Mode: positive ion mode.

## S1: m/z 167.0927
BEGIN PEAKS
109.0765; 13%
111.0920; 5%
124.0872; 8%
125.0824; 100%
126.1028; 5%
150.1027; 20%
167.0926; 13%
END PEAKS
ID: Likely formula C7H10N4O ([M+H]+, ion C7H11N4O+). Class: Organonitrogen compounds. It comes off at 706 s.
Candidates for C7H10N4O [M+H]+, with the chance of each: CC(=O)Nc1nc(C)nc(C)n1 (in silico) 0.06; CC(=O)Nc1nnc(C)c(C)n1 (in silico) 0.05; N-[6-(methylamino)pyrimidin-4-yl]acetamide, CNc1cc(NC(C)=O)ncn1 0.04; not listed 0.85

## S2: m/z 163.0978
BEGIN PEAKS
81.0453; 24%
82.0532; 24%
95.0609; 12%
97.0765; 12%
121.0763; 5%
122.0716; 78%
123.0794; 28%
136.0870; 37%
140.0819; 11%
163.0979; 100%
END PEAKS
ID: Composition C8H11N4+; not identified further. It comes off at 707 s.

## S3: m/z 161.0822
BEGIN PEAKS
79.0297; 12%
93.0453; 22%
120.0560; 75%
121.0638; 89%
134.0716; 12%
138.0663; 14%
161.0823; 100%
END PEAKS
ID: Composition C8H9N4+; not identified further. It comes off at 708 s.

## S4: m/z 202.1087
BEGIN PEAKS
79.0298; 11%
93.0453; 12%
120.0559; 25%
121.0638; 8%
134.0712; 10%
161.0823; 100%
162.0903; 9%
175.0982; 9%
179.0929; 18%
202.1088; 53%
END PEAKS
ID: Composition C10H12N5+; not identified further. It comes off at 709 s.

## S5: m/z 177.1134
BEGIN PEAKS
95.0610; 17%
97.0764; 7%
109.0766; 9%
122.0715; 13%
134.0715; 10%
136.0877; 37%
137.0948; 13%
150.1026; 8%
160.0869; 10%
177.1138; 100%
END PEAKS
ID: Composition C9H13N4+; not identified further. It comes off at 709 s.

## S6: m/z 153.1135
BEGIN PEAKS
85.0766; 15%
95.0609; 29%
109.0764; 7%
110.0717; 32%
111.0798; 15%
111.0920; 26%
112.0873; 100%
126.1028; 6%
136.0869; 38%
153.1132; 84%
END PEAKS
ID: Composition C7H13N4+; not identified further. It comes off at 711 s.

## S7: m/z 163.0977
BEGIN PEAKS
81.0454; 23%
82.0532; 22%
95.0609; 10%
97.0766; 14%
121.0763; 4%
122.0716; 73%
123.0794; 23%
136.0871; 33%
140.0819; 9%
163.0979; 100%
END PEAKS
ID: Composition C8H11N4+; not identified further. It comes off at 712 s.

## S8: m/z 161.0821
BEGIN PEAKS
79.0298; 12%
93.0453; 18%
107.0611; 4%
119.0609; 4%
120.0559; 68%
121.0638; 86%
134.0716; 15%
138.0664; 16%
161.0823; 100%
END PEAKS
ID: Composition C8H9N4+; not identified further. It comes off at 714 s.

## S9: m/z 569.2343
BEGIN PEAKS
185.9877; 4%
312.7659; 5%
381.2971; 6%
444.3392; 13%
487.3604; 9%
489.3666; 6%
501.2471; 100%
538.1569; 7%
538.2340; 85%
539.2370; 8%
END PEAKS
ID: No confident match or formula. It comes off at 715 s.

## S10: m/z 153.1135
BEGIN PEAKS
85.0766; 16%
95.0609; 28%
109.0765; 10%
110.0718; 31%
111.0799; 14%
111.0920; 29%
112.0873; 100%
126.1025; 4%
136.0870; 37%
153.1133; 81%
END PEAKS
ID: Composition C7H13N4+; not identified further. It comes off at 718 s.

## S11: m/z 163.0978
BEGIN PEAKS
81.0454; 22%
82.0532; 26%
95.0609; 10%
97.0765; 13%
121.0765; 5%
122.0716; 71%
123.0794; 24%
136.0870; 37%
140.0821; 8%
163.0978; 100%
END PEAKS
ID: Composition C8H11N4+; not identified further. It comes off at 718 s.

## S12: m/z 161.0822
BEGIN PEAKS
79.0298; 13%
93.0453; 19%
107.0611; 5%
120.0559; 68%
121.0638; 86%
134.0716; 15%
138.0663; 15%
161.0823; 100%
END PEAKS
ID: Composition C8H9N4+; not identified further. It comes off at 721 s.

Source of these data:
Source given for the study: environmental samples
Instrument: Q Exactive
Preparation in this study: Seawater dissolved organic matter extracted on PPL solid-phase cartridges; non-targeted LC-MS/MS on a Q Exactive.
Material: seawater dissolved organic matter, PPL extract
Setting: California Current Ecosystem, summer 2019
Extract: PPL solid-phase extraction
Study: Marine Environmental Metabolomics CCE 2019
